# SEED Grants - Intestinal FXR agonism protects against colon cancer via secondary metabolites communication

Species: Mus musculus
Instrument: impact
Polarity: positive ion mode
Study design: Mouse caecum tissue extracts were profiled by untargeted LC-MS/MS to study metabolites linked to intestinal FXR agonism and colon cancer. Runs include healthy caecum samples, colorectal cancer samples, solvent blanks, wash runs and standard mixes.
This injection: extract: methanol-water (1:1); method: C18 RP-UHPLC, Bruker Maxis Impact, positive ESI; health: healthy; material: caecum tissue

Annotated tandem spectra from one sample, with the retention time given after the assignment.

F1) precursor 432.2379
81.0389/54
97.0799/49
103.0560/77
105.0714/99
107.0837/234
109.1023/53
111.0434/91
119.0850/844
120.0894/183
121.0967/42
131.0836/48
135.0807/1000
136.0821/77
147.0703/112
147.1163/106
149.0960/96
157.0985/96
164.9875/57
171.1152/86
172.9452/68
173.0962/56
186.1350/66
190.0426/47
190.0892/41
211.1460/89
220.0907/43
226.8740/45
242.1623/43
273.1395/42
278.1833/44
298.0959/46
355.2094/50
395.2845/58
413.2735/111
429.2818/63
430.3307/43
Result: Composition C24H34NO6+; not identified further. tR 5.8 min.
Assigned peaks: m/z 111.0434 C6H7O2+; m/z 119.0850 C9H11+; m/z 135.0807 C9H11O+; m/z 147.1163 C11H15+; m/z 149.0960 C10H13O+; m/z 173.0962 C12H13O+

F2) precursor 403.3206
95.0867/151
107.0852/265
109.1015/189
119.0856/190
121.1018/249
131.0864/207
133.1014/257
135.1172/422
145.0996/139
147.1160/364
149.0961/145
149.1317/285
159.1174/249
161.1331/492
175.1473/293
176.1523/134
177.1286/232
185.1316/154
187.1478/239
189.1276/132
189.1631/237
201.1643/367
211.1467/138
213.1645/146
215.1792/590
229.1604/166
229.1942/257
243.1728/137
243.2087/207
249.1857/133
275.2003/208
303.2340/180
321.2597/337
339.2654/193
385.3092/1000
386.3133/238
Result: Composition C26H43O3+; not identified further. Likely class: Steroids and steroid derivatives. tR 7.2 min.
Assigned peaks: m/z 107.0852 C8H11+; m/z 109.1015 C8H13+; m/z 119.0856 C9H11+; m/z 121.1018 C9H13+; m/z 133.1014 C10H13+; m/z 135.1172 C10H15+; m/z 147.1160 C11H15+; m/z 149.0961 C10H13O+; m/z 149.1317 C11H17+; m/z 159.1174 C12H15+; m/z 161.1331 C12H17+; m/z 175.1473 C13H19+; m/z 185.1316 C14H17+; m/z 187.1478 C14H19+; m/z 189.1276 C13H17O+; m/z 189.1631 C14H21+; m/z 201.1643 C15H21+; m/z 213.1645 C16H21+; m/z 215.1792 C16H23+; m/z 229.1942 C17H25+; m/z 275.2003 C18H27O2+; m/z 385.3092 C26H41O2+
Possible structures for C26H44O4 [M+H-H2O]+ (probability): CCOC(=O)CCC(C)C1CCC2C3C(O)CC4CC(O)CCC4(C)C3CCC12C (10%); CCOC(=O)CCC(C)C1CCC2C3CC(O)C4CC(O)CCC4(C)C3CCC12C (6%); CCOC(=O)CCC(C)C1CCC2C3CCC4CC(O)CCC4(C)C3CC(O)C12C (4%); something else (80%)

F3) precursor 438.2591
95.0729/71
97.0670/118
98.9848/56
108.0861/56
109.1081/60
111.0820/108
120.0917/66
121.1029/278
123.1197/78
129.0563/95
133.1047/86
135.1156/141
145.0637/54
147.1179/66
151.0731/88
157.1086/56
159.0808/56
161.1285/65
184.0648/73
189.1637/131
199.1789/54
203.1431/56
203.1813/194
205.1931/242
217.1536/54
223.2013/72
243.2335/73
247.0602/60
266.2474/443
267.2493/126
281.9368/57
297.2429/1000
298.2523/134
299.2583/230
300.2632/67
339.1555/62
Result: Fragments are those of a lysophosphatidylethanolamine. Mass fits LPE 15:1, C20H40NO7P, as [M+H]+. tR 5.9 min.
Assigned peaks: m/z 98.9848 H4O4P+; m/z 145.0637 C10H9O+; m/z 159.0808 C11H11O+; m/z 189.1637 C14H21+; m/z 203.1431 C14H19O+; m/z 266.2474 C17H32NO+; m/z 297.2429 C18H33O3+; m/z 299.2583 C18H35O3+; m/z 339.1555 C14H28O7P+

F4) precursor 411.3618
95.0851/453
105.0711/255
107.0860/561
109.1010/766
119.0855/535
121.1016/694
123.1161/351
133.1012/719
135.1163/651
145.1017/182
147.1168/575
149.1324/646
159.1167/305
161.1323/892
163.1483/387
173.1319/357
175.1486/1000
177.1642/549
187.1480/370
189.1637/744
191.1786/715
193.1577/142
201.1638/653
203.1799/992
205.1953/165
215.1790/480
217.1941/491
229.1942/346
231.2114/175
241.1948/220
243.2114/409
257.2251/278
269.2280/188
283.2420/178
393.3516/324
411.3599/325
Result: C29H47O+; most likely C29H46O as [M+H]+. No structure assigned. Likely class: Prenol lipids. tR 8.1 min.
Assigned peaks: m/z 95.0851 C7H11+; m/z 107.0860 C8H11+; m/z 109.1010 C8H13+; m/z 119.0855 C9H11+; m/z 121.1016 C9H13+; m/z 123.1161 C9H15+; m/z 133.1012 C10H13+; m/z 135.1163 C10H15+; m/z 145.1017 C11H13+; m/z 147.1168 C11H15+; m/z 149.1324 C11H17+; m/z 159.1167 C12H15+; m/z 161.1323 C12H17+; m/z 163.1483 C12H19+; m/z 173.1319 C13H17+; m/z 175.1486 C13H19+; m/z 177.1642 C13H21+; m/z 187.1480 C14H19+; m/z 189.1637 C14H21+; m/z 191.1786 C14H23+; m/z 193.1577 C13H21O+; m/z 201.1638 C15H21+; m/z 203.1799 C15H23+; m/z 205.1953 C15H25+; m/z 215.1790 C16H23+; m/z 217.1941 C16H25+; m/z 229.1942 C17H25+; m/z 241.1948 C18H25+; m/z 243.2114 C18H27+; m/z 257.2251 C19H29+; m/z 283.2420 C21H31+; m/z 393.3516 C29H45+; m/z 411.3599 C29H47O+ precursor
Possible structures for C29H46O [M+H]+ (probability): CC1(C)CCC2CCC3(C)C(=CCC4C5(C)CCC(=O)C(C)(C)C5CCC43C)C2C1 (29%); CC1CCC2(C)CCC3(C)C(=CCC4C5(C)CCC(=O)C(C)C5CCC43C)C2C1C (3%); something else (68%)

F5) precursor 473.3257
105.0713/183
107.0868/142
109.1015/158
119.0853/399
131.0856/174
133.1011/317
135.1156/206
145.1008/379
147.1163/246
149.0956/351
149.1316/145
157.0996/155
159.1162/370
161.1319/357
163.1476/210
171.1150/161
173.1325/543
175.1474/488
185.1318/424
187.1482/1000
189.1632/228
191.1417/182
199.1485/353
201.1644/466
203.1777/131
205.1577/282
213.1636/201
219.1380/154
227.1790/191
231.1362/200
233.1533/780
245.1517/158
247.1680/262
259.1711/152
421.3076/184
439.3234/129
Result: Level 3: related to the [M+H]+ ion of ilexgeninA, CC1CCC2(C(=O)O)CCC3(C)C(=CCC4C5(C)CCC(O)C(C)(C(=O)O)C5CCC43C)C2C1(C)O, with -CH2O (-30.0106 Da). Likely C29H44O5, observed as [M+H]+. The scaffold is a hypothesis. tR 5.3 min.
Assigned peaks: m/z 109.1015 C8H13+; m/z 119.0853 C9H11+; m/z 131.0856 C10H11+; m/z 133.1011 C10H13+; m/z 145.1008 C11H13+; m/z 147.1163 C11H15+; m/z 149.1316 C11H17+; m/z 159.1162 C12H15+; m/z 161.1319 C12H17+; m/z 163.1476 C12H19+; m/z 173.1325 C13H17+; m/z 175.1474 C13H19+; m/z 185.1318 C14H17+; m/z 187.1482 C14H19+; m/z 189.1632 C14H21+; m/z 199.1485 C15H19+; m/z 201.1644 C15H21+; m/z 213.1636 C16H21+; m/z 219.1380 C14H19O2+; m/z 247.1680 C16H23O2+

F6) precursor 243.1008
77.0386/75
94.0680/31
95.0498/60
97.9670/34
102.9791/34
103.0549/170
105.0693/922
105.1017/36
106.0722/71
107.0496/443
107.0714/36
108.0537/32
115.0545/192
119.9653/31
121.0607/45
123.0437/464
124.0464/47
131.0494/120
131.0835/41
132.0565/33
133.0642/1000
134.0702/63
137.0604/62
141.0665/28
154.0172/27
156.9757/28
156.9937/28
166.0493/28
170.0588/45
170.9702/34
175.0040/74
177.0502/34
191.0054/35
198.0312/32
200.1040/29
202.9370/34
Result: Level 3: C15H14O3 | [M+H]+ | Equol or isomer | Oc1ccc(C2COc3cc(O)ccc3C2)cc1. Compound class: Phenylpropanoids and polyketides > Isoflavonoids. tR 4.4 min.
Assigned peaks: m/z 103.0549 C8H7+; m/z 105.0693 C8H9+; m/z 107.0496 C7H7O+; m/z 115.0545 C9H7+; m/z 123.0437 C7H7O2+; m/z 131.0494 C9H7O+; m/z 133.0642 C9H9O+
